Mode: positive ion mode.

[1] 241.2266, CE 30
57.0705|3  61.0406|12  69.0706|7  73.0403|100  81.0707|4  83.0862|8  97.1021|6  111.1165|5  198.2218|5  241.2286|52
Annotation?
Ion C14H29N2O+, likely [M+H]+ of C14H28N2O; structure open. RT = 13.2 min.
Fragment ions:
  m/z 69.0706 C5H9+
  m/z 73.0403 C2H5N2O+
  m/z 83.0862 C6H11+
  m/z 97.1021 C7H13+
  m/z 111.1165 C8H15+
  m/z 198.2218 C13H28N+ (loss of HNCO)
  m/z 241.2286 C14H29N2O+ (precursor)
Chance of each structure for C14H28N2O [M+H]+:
  4-undecylimidazolidin-2-one, CCCCCCCCCCCC1CNC(=O)N1 (0.08)
  5,5-dipentyl-1,3-diazinan-2-one, CCCCCC1(CCCCC)CNC(=O)NC1 (0.07)
  4,5,6-tri(propan-2-yl)-1,3-diazepan-2-one, CC(C)C1CNC(=O)NC(C(C)C)C1C(C)C (0.04)
  CCCCCC1(CCCCC)CCNC(=O)N1 (in silico) (0.03)
  not listed (0.78)

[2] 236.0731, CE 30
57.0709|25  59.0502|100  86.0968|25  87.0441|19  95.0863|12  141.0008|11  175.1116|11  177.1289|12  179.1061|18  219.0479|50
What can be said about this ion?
Ion formula C12H14NO2S+; adduct and structure open. Another ion of the same compound would help confirm this. RT = 13.2 min.
Fragment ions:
  m/z 57.0709 C4H9+
  m/z 59.0502 C3H7O+
  m/z 87.0441 C4H7O2+
  m/z 95.0863 C7H11+
  m/z 141.0008 C6H5O2S+ (loss of C6H9N)
  m/z 219.0479 C12H11O2S+ (loss of NH3)

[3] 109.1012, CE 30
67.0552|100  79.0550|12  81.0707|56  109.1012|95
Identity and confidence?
Ion formula C8H13+; adduct and structure open. RT = 13.2 min.
Fragment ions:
  m/z 67.0552 C5H7+ (loss of C3H6)
  m/z 79.0550 C6H7+ (loss of C2H6)
  m/z 81.0707 C6H9+ (loss of C2H4)
  m/z 109.1012 C8H13+ (precursor)

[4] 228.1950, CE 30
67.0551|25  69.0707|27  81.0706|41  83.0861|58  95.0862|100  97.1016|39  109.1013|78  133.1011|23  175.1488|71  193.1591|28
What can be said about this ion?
Ion formula C13H26NO2+; adduct and structure open. RT = 13.3 min.
Fragment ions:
  m/z 67.0551 C5H7+
  m/z 69.0707 C5H9+
  m/z 81.0706 C6H9+
  m/z 83.0861 C6H11+
  m/z 95.0862 C7H11+
  m/z 97.1016 C7H13+
  m/z 109.1013 C8H13+
  m/z 133.1011 C10H13+ (loss of C3H13NO2)
  m/z 175.1488 C13H19+ (loss of 2 H2O + NH3)
  m/z 193.1591 C13H21O+ (loss of H2O + NH3)

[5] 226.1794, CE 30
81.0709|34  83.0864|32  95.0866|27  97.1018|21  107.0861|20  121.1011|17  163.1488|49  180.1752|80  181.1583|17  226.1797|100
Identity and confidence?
Ion formula C13H24NO2+; adduct and structure open. RT = 13.4 min.
Fragment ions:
  m/z 81.0709 C6H9+
  m/z 83.0864 C6H11+
  m/z 95.0866 C7H11+
  m/z 97.1018 C7H13+
  m/z 107.0861 C8H11+
  m/z 121.1011 C9H13+
  m/z 163.1488 C12H19+ (loss of CH5NO2)
  m/z 180.1752 C12H22N+ (loss of CH2O2)
  m/z 226.1797 C13H24NO2+ (precursor)
Chance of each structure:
  13-amino-13-oxotridecanoic acid, NC(=O)CCCCCCCCCCCC(=O)O as [M+H-H2O]+ (in silico) (0.09)
  azacyclotetradecane-2,14-dione, O=C1CCCCCCCCCCCC(=O)N1 as [M+H]+ (0.03)
  12-(methylamino)-12-oxododecanoic acid, CNC(=O)CCCCCCCCCCC(=O)O as [M+H-H2O]+ (0.03)
  not listed (0.85)

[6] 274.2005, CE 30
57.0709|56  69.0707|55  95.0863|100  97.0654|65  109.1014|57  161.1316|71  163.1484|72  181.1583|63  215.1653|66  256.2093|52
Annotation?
Ion formula C14H28NO4+; adduct and structure open. RT = 13.4 min.
Fragment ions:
  m/z 57.0709 C4H9+
  m/z 69.0707 C5H9+
  m/z 95.0863 C7H11+
  m/z 97.0654 C6H9O+
  m/z 109.1014 C8H13+
  m/z 163.1484 C12H19+
  m/z 215.1653 C12H23O3+ (loss of C2H5NO)

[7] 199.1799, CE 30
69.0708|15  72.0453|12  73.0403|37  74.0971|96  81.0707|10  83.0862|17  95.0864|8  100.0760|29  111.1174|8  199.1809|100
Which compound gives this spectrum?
Ion C11H23N2O+, likely [M+H]+ of C11H22N2O; structure open. RT = 13.4 min.
Fragment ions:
  m/z 69.0708 C5H9+
  m/z 72.0453 C3H6NO+
  m/z 73.0403 C2H5N2O+
  m/z 74.0971 C4H12N+
  m/z 81.0707 C6H9+
  m/z 83.0862 C6H11+
  m/z 95.0864 C7H11+
  m/z 100.0760 C5H10NO+ (loss of C6H13N)
  m/z 111.1174 C8H15+ (loss of C3H8N2O)
  m/z 199.1809 C11H23N2O+ (precursor)
Chance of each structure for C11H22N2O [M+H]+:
  3-cyclohexyl-1,1-diethylurea, CCN(CC)C(=O)NC1CCCCC1 (0.10)
  not listed (0.90)

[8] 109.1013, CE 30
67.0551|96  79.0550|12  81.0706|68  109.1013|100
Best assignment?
Ion formula C8H13+; adduct and structure open. RT = 13.4 min.
Fragment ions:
  m/z 67.0551 C5H7+ (loss of C3H6)
  m/z 79.0550 C6H7+ (loss of C2H6)
  m/z 81.0706 C6H9+ (loss of C2H4)
  m/z 109.1013 C8H13+ (precursor)

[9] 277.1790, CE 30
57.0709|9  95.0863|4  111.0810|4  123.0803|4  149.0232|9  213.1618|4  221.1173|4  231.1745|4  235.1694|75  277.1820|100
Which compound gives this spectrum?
Ion formula C17H25O3+; adduct and structure open. RT = 13.5 min.
Fragment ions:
  m/z 57.0709 C4H9+
  m/z 95.0863 C7H11+
  m/z 111.0810 C7H11O+
  m/z 123.0803 C8H11O+
  m/z 149.0232 C8H5O3+
  m/z 221.1173 C13H17O3+ (loss of C4H8)
  m/z 231.1745 C16H23O+ (loss of CH2O2)
  m/z 235.1694 C15H23O2+ (loss of C2H2O)
  m/z 277.1820 C17H25O3+ (precursor)

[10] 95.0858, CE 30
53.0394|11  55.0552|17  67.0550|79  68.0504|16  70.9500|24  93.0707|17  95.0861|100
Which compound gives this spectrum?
Ion formula C7H11+; adduct and structure open. RT = 13.5 min.
Fragment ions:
  m/z 53.0394 C4H5+ (loss of C3H6)
  m/z 55.0552 C4H7+ (loss of C3H4)
  m/z 67.0550 C5H7+ (loss of C2H4)
  m/z 95.0861 C7H11+ (precursor)

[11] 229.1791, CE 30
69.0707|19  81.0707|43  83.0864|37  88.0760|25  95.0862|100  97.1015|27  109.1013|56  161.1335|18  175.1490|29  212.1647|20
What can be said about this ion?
Ion C13H25O3+, likely [M+H]+ of C13H24O3; structure open. RT = 13.5 min.
Fragment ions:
  m/z 69.0707 C5H9+
  m/z 81.0707 C6H9+
  m/z 83.0864 C6H11+
  m/z 95.0862 C7H11+
  m/z 97.1015 C7H13+
  m/z 109.1013 C8H13+
  m/z 161.1335 C12H17+ (loss of CH8O3)
  m/z 175.1490 C13H19+ (loss of 3 H2O)

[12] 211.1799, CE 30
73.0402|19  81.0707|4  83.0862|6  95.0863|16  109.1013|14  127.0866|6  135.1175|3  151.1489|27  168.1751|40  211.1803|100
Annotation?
Ion C12H23N2O+, likely [M+H]+ of C12H22N2O; structure open. RT = 13.5 min.
Fragment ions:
  m/z 73.0402 C2H5N2O+
  m/z 81.0707 C6H9+
  m/z 83.0862 C6H11+
  m/z 95.0863 C7H11+
  m/z 109.1013 C8H13+
  m/z 127.0866 C6H11N2O+ (loss of C6H12)
  m/z 135.1175 C10H15+ (loss of C2H8N2O)
  m/z 151.1489 C11H19+ (loss of CH4N2O)
  m/z 168.1751 C11H22N+ (loss of HNCO)
  m/z 211.1803 C12H23N2O+ (precursor)

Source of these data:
Sample origin: Homo sapiens
MS platform: Agilent 6545 QTOF
Run details: material: breast cancer cells; strain: MDA-MB-231; genotype: KDM2B knockdown (shKDM2B); extract: 80% methanol; chromatography: Reversed phase; Agilent InfityLab Poroshell 120 SB-C18 (100 x 2.1mm, 2.7um)
Study: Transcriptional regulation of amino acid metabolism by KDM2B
